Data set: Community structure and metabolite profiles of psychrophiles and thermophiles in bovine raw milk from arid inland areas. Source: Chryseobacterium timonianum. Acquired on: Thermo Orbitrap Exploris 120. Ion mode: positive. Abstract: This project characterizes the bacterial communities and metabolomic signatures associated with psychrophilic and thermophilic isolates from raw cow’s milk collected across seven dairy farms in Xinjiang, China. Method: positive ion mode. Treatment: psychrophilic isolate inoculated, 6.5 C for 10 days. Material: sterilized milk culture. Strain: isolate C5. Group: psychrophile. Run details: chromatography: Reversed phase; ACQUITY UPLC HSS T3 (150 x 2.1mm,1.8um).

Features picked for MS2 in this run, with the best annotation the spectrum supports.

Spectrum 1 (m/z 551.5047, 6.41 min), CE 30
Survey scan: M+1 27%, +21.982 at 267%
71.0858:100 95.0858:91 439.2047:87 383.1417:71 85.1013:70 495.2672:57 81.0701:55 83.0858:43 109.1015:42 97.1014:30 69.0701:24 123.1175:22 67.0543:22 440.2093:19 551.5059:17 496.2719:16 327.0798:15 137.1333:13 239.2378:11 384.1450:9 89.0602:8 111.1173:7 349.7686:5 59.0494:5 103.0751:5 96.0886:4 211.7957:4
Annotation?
Composition C35H67O4+; not identified further. Estimated probability 0.98.
Fragment ions: 59.0494 C3H7O+; 67.0543 C5H7+; 69.0701 C5H9+; 71.0858 C5H11+; 81.0701 C6H9+; 83.0858 C6H11+; 85.1013 C6H13+; 95.0858 C7H11+; 97.1014 C7H13+; 103.0751 C5H11O2+; 109.1015 C8H13+; 111.1173 C8H15+; 123.1175 C9H15+; 137.1333 C10H17+; 239.2378 C16H31O+; 551.5059 precursor

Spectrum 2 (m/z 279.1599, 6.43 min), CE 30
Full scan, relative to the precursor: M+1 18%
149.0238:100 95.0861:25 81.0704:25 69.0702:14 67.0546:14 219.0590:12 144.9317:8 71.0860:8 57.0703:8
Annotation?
Level 3: C16H22O4 | [M+H]+ | Dibutyl phthalate or isomer | CCCCOC(=O)c1ccccc1C(=O)OCCCC.
Fragment ions: 57.0703 C4H9+; 67.0546 C5H7+; 69.0702 C5H9+; 81.0704 C6H9+; 95.0861 C7H11+; 149.0238 C8H5O3+

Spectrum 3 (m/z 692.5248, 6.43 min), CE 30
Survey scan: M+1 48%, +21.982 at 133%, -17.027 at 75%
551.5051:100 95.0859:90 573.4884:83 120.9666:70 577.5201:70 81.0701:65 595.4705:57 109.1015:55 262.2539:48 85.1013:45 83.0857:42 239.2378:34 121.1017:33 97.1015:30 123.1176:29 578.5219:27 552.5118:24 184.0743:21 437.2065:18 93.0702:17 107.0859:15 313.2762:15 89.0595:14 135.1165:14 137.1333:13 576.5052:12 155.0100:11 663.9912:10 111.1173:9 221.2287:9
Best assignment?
Composition C37H75NO8P+; not identified further. Estimated probability 0.99.
Fragment ions: 81.0701 C6H9+; 83.0857 C6H11+; 85.1013 C6H13+; 93.0702 C7H9+; 95.0859 C7H11+; 97.1015 C7H13+; 107.0859 C8H11+; 109.1015 C8H13+; 111.1173 C8H15+; 121.1017 C9H13+; 123.1176 C9H15+; 135.1165 C10H15+; 137.1333 C10H17+; 155.0100 C3H8O5P+; 184.0743 C5H15NO4P+; 239.2378 C16H31O+; 262.2539 C18H32N+; 551.5051 C35H67O4+; 595.4705 C32H68O7P+ (C5H7NO lost)

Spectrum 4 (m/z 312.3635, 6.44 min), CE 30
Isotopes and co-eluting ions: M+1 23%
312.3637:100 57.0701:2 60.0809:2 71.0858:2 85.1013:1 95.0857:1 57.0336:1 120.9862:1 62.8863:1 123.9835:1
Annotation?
Composition C21H46N+; not identified further. Estimated probability 0.97.
Fragment ions: 57.0701 C4H9+; 60.0809 C3H10N+; 71.0858 C5H11+; 85.1013 C6H13+; 312.3637 precursor
Chance of each structure for C21H46N [M]+: trimethyl(octadecyl)azanium, CCCCCCCCCCCCCCCCCC[N+](C)(C)C 13%; none of these 87%

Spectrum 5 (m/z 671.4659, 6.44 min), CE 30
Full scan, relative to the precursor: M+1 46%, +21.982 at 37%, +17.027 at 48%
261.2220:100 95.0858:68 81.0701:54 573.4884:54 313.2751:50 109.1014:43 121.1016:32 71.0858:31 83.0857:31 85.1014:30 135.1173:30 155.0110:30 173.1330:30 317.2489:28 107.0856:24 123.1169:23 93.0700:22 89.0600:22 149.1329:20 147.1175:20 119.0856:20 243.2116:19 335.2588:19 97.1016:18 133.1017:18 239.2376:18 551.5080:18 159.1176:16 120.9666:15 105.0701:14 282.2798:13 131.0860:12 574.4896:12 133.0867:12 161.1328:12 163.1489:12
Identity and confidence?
Likely formula C37H67O8P ([M+H]+, ion C37H68O8P+). Estimated probability 0.99.
Fragment ions: 71.0858 C5H11+; 81.0701 C6H9+; 83.0857 C6H11+; 85.1014 C6H13+; 93.0700 C7H9+; 95.0858 C7H11+; 97.1016 C7H13+; 105.0701 C8H9+; 107.0856 C8H11+; 109.1014 C8H13+; 119.0856 C9H11+; 121.1016 C9H13+; 123.1169 C9H15+; 131.0860 C10H11+; 133.1017 C10H13+; 135.1173 C10H15+; 147.1175 C11H15+; 149.1329 C11H17+; 155.0110 C3H8O5P+; 159.1176 C12H15+; 161.1328 C12H17+; 163.1489 C12H19+; 173.1330 C13H17+; 239.2376 C16H31O+; 243.2116 C18H27+; 261.2220 C18H29O+; 313.2751 C19H37O3+; 317.2489 C21H33O2+; 335.2588 C21H35O3+; 573.4884 C37H65O4+ (H3PO4 lost)

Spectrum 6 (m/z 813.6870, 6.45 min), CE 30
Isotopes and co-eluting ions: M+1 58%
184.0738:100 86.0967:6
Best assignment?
Lipid SM 42:2;O2 (C47H93N2O6P, [M+H]+); chains and positions are not fixed. Estimated probability 0.98.
Fragment ions: 86.0967 C5H12N+; 184.0738 C5H15NO4P+

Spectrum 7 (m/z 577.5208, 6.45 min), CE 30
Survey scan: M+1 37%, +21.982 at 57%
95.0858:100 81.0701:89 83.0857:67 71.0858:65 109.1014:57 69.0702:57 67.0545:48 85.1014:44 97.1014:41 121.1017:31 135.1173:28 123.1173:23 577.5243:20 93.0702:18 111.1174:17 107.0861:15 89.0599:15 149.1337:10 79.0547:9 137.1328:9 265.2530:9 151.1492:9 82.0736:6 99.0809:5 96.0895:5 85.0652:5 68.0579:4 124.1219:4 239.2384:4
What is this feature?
Composition C37H69O4+; not identified further. Estimated probability 1.00.
Fragment ions: 67.0545 C5H7+; 69.0702 C5H9+; 71.0858 C5H11+; 79.0547 C6H7+; 81.0701 C6H9+; 83.0857 C6H11+; 85.0652 C5H9O+; 85.1014 C6H13+; 93.0702 C7H9+; 95.0858 C7H11+; 97.1014 C7H13+; 99.0809 C6H11O+; 107.0861 C8H11+; 109.1014 C8H13+; 111.1174 C8H15+; 121.1017 C9H13+; 123.1173 C9H15+; 135.1173 C10H15+; 137.1328 C10H17+; 149.1337 C11H17+; 151.1492 C11H19+; 239.2384 C16H31O+; 265.2530 C18H33O+; 577.5243 precursor

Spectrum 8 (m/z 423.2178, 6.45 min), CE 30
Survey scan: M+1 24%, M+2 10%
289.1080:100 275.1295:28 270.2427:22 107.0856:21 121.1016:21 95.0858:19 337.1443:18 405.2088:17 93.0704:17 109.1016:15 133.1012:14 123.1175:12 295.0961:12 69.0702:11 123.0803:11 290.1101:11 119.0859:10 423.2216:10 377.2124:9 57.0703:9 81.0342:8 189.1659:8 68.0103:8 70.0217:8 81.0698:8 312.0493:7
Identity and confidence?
Composition C26H31O5+; not identified further. Estimated probability 0.91.
Fragment ions: 57.0703 C4H9+; 69.0702 C5H9+; 81.0342 C5H5O+; 81.0698 C6H9+; 93.0704 C7H9+; 95.0858 C7H11+; 107.0856 C8H11+; 109.1016 C8H13+; 119.0859 C9H11+; 121.1016 C9H13+; 123.0803 C8H11O+; 123.1175 C9H15+; 133.1012 C10H13+; 275.1295 C16H19O4+; 289.1080 C16H17O5+; 337.1443 C21H21O4+ (C5H10O lost); 377.2124 C25H29O3+ (CH2O2 lost); 423.2216 precursor

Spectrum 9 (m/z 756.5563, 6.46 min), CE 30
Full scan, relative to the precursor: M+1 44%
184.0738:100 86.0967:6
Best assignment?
Likely formula C42H78NO8P ([M+H]+, ion C42H79NO8P+). Estimated probability 0.98.
Fragment ions: 86.0967 C5H12N+; 184.0738 C5H15NO4P+

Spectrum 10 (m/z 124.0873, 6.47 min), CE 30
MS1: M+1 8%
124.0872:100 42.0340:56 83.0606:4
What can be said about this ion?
Likely formula C6H9N3 ([M+H]+, ion C6H10N3+). Estimated probability 0.92.
Fragment ions: 42.0340 C2H4N+ (C4H6N2 lost); 83.0606 C4H7N2+ (C2H3N lost); 124.0872 precursor
Chance of each structure for C6H9N3 [M+H]+: 2,4,6-trimethyl-1,3,5-triazine, Cc1nc(C)nc(C)n1 43%; 3,3'-Iminobispropanenitrile, N#CCCNCCC#N 10%; 2,5-dimethylpyrimidin-4-amine, Cc1ncc(C)c(N)n1 3%; none of these 44%

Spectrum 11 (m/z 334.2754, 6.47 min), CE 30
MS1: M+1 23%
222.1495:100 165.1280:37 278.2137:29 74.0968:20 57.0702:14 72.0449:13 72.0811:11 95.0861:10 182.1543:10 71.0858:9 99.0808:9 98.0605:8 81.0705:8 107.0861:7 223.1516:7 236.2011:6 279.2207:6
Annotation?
Ion formula probably C21H36NO2+. Estimated probability 0.58.
Fragment ions: 57.0702 C4H9+; 71.0858 C5H11+; 72.0449 C3H6NO+; 72.0811 C4H10N+; 74.0968 C4H12N+; 81.0705 C6H9+; 95.0861 C7H11+; 98.0605 C5H8NO+; 99.0808 C6H11O+; 107.0861 C8H11+; 165.1280 C11H17O+; 182.1543 C11H20NO+; 222.1495 C13H20NO2+; 236.2011 C15H26NO+ (C6H10O lost)

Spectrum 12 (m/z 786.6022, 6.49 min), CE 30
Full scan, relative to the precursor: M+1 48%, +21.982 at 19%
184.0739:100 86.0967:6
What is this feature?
PC 36:2, C44H84NO8P, [M+H]+; phosphatidylcholine by its class-specific fragments.
Fragment ions: 86.0967 C5H12N+; 184.0739 C5H15NO4P+

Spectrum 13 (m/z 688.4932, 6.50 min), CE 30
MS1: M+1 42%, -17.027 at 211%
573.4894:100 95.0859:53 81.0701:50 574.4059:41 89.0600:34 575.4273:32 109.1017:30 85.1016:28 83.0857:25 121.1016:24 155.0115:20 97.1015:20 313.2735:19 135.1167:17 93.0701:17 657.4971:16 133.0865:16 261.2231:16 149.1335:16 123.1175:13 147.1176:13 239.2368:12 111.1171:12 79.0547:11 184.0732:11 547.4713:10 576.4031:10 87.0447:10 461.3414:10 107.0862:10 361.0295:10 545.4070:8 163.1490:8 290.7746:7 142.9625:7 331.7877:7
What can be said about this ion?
Composition C37H71NO8P+; not identified further. Class: Glycerophospholipids. Estimated probability 0.97.
Fragment ions: 79.0547 C6H7+; 81.0701 C6H9+; 83.0857 C6H11+; 85.1016 C6H13+; 87.0447 C4H7O2+; 93.0701 C7H9+; 95.0859 C7H11+; 97.1015 C7H13+; 107.0862 C8H11+; 109.1017 C8H13+; 111.1171 C8H15+; 121.1016 C9H13+; 123.1175 C9H15+; 135.1167 C10H15+; 147.1176 C11H15+; 149.1335 C11H17+; 155.0115 C3H8O5P+; 163.1490 C12H19+; 184.0732 C5H15NO4P+; 239.2368 C16H31O+; 461.3414 C25H50O5P+; 576.4031 C30H59NO7P+

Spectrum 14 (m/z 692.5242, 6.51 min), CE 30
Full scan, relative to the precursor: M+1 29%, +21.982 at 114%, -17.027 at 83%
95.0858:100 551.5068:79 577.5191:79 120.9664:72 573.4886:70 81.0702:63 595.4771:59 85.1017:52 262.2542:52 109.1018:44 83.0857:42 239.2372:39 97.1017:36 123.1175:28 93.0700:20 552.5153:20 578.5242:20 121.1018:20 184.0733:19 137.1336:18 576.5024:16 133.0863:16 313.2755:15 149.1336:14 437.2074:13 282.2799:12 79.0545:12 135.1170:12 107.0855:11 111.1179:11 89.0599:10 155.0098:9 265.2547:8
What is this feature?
Composition C37H75NO8P+; not identified further. Class: Glycerophospholipids. Estimated probability 0.99.
Fragment ions: 79.0545 C6H7+; 81.0702 C6H9+; 83.0857 C6H11+; 85.1017 C6H13+; 93.0700 C7H9+; 95.0858 C7H11+; 97.1017 C7H13+; 107.0855 C8H11+; 109.1018 C8H13+; 111.1179 C8H15+; 121.1018 C9H13+; 123.1175 C9H15+; 135.1170 C10H15+; 137.1336 C10H17+; 149.1336 C11H17+; 184.0733 C5H15NO4P+; 239.2372 C16H31O+; 262.2542 C18H32N+; 282.2799 C18H36NO+; 313.2755 C19H37O3+

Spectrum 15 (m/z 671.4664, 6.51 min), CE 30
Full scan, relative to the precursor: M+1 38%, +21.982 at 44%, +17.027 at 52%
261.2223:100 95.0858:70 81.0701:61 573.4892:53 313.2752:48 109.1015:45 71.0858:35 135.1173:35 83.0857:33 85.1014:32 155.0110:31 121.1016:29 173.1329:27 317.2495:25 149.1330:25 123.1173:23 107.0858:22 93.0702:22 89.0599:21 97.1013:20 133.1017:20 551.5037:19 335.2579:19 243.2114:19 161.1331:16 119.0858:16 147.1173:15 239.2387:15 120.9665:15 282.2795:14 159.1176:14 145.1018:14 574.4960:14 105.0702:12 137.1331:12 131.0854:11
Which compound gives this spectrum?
Likely formula C37H67O8P ([M+H]+, ion C37H68O8P+). Class: Glycerophospholipids. Estimated probability 0.99.
Fragment ions: 71.0858 C5H11+; 81.0701 C6H9+; 83.0857 C6H11+; 85.1014 C6H13+; 93.0702 C7H9+; 95.0858 C7H11+; 97.1013 C7H13+; 105.0702 C8H9+; 107.0858 C8H11+; 109.1015 C8H13+; 119.0858 C9H11+; 121.1016 C9H13+; 123.1173 C9H15+; 131.0854 C10H11+; 133.1017 C10H13+; 135.1173 C10H15+; 137.1331 C10H17+; 145.1018 C11H13+; 147.1173 C11H15+; 149.1330 C11H17+; 155.0110 C3H8O5P+; 159.1176 C12H15+; 161.1331 C12H17+; 173.1329 C13H17+; 243.2114 C18H27+; 261.2223 C18H29O+; 313.2752 C19H37O3+; 551.5037 C35H67O4+; 573.4892 C37H65O4+ (H3PO4 lost); 574.4960 C37H66O4+•

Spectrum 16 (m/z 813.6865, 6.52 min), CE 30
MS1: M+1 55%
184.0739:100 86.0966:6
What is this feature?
Level 3: SM 42:2;O2 | C47H93N2O6P | [M+H]+.
Fragment ions: 86.0966 C5H12N+; 184.0739 C5H15NO4P+

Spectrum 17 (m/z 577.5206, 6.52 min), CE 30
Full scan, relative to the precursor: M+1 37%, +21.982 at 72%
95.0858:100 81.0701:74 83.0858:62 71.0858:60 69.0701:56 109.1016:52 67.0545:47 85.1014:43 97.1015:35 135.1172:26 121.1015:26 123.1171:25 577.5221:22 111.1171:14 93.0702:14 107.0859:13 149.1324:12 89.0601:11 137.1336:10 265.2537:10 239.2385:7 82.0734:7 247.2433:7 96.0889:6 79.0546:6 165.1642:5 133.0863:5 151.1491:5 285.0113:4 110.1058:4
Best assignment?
Composition C37H69O4+; not identified further. Estimated probability 1.00.
Fragment ions: 67.0545 C5H7+; 69.0701 C5H9+; 71.0858 C5H11+; 79.0546 C6H7+; 81.0701 C6H9+; 83.0858 C6H11+; 85.1014 C6H13+; 93.0702 C7H9+; 95.0858 C7H11+; 97.1015 C7H13+; 107.0859 C8H11+; 109.1016 C8H13+; 111.1171 C8H15+; 121.1015 C9H13+; 123.1171 C9H15+; 135.1172 C10H15+; 137.1336 C10H17+; 149.1324 C11H17+; 151.1491 C11H19+; 165.1642 C12H21+; 239.2385 C16H31O+; 247.2433 C18H31+; 265.2537 C18H33O+; 577.5221 precursor

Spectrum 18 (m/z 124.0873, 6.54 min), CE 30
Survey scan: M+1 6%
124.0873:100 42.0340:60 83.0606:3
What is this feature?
Likely formula C6H9N3 ([M+H]+, ion C6H10N3+). Estimated probability 0.92.
Fragment ions: 42.0340 C2H4N+ (C4H6N2 lost); 83.0606 C4H7N2+ (C2H3N lost); 124.0873 precursor
Chance of each structure for C6H9N3 [M+H]+: 2,4,6-trimethyl-1,3,5-triazine, Cc1nc(C)nc(C)n1 43%; 3,3'-Iminobispropanenitrile, N#CCCNCCC#N 10%; 2,5-dimethylpyrimidin-4-amine, Cc1ncc(C)c(N)n1 3%; none of these 44%
